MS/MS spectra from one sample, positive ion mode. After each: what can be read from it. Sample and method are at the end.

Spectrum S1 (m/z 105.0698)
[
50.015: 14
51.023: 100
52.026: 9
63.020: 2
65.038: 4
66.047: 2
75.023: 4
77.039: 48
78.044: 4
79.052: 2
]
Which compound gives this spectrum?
Peaks explained: 77.039 C6H5+, 65.038 C5H5+, 51.023 C4H3+. Ion formula C8H9+; adduct and structure open. Eluted at 36 s.

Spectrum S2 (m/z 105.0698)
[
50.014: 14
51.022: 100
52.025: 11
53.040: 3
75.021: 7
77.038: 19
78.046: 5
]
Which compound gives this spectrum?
Main product ions: 77.038 C6H5+, 51.022 C4H3+. Ion formula C8H9+; adduct and structure open. Eluted at 39 s.

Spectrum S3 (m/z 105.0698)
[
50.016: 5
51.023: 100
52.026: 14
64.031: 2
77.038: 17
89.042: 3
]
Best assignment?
Assigned ions: 77.038 C6H5+, 51.023 C4H3+. Ion formula C8H9+; adduct and structure open. Eluted at 40 s.

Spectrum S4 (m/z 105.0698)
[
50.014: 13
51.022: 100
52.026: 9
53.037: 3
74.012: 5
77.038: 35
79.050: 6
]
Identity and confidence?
Main product ions: 77.038 C6H5+, 51.022 C4H3+. Ion formula C8H9+; adduct and structure open. Eluted at 40 s.

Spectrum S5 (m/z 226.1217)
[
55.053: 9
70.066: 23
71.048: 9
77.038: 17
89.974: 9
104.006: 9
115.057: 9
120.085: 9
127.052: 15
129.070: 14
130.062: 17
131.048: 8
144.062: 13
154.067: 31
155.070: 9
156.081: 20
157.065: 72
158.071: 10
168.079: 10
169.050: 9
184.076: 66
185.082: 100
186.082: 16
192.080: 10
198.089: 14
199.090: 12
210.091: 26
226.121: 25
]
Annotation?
Peaks explained: 210.091 C14H12NO+, 184.076 C12H10NO+, 157.065 C11H9O+. Formula only (level 4): C15H15NO, [M+H]+. Eluted at 42 s.

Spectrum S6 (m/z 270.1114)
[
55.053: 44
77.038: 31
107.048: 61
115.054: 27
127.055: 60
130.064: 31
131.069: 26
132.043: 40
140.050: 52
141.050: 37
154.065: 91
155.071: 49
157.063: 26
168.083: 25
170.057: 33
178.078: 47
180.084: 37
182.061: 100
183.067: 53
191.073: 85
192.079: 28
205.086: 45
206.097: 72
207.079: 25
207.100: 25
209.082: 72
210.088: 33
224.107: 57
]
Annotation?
Likely formula C16H15NO3 ([M+H]+, ion C16H16NO3+). Eluted at 43 s.

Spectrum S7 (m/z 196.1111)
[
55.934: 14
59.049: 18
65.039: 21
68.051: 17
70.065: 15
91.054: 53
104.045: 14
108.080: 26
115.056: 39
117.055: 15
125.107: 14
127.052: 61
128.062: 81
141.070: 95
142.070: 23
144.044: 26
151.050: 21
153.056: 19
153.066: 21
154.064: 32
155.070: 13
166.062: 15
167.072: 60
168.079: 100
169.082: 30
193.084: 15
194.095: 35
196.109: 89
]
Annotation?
No annotation. Eluted at 50 s.

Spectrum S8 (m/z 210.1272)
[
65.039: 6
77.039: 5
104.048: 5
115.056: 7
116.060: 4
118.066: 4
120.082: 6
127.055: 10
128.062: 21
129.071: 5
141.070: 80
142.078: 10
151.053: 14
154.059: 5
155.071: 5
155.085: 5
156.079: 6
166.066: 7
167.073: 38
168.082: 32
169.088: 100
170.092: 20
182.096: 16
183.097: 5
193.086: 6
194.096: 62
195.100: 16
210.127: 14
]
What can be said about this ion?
Fragment formulas: 194.096 C14H12N+, 141.070 C11H9+. Ion formula C15H16N+; adduct and structure open. Eluted at 55 s.
Structure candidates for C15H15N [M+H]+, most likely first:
  0.35 Centanafadine, c1ccc2cc(C34CNCC3C4)ccc2c1
  0.65 other

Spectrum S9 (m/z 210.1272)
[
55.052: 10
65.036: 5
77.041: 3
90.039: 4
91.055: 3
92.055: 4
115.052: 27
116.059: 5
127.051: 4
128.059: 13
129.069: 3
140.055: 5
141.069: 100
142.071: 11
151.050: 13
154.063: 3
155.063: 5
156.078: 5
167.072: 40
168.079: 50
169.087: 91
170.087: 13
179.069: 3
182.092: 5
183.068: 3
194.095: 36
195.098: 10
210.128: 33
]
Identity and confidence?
No confident match or formula. Eluted at 56 s.

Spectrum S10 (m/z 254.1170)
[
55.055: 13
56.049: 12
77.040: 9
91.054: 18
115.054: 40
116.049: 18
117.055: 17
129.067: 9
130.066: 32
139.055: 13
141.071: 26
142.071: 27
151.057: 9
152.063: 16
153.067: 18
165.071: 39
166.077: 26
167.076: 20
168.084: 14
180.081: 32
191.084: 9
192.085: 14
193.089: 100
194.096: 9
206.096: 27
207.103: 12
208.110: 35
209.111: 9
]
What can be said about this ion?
Fragment formulas: 208.110 C15H14N+, 206.096 C15H12N+, 180.081 C13H10N+, 165.071 C13H9+, 130.066 C9H8N+, 115.054 C9H7+. Likely formula C16H15NO2 ([M+H]+, ion C16H16NO2+). Eluted at 57 s.

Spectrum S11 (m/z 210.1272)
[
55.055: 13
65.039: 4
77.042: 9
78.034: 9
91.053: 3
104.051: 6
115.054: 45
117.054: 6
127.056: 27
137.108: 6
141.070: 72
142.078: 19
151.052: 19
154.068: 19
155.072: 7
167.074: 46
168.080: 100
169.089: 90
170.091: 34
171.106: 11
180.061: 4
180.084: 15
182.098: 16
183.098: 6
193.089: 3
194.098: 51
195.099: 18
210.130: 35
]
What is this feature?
Peaks explained: 168.080 C12H10N+, 141.070 C11H9+, 115.054 C9H7+. Ion formula C15H16N+; adduct and structure open. Eluted at 57 s.
Structure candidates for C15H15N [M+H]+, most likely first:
  0.35 Centanafadine, c1ccc2cc(C34CNCC3C4)ccc2c1
  0.65 other

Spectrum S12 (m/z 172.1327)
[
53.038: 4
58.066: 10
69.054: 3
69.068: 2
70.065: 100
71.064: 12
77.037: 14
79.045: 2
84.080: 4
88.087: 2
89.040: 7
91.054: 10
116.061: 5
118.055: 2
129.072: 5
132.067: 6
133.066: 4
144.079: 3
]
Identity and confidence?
Fragment formulas: 91.054 C7H7+, 70.065 C4H8N+. Likely formula C9H17NO2 ([M+H]+, ion C9H18NO2+). Eluted at 58 s.

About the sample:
Organism listed for the study: Marine sponges, algae and tunicates
Study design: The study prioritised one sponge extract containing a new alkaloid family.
Run details: extract: n-BuOH partition of EtOH extract; method: UPLC-QTOF MS/MS, Agilent 6545; material: marine sponge n-BuOH extract
Title: Marine Specimens Lab
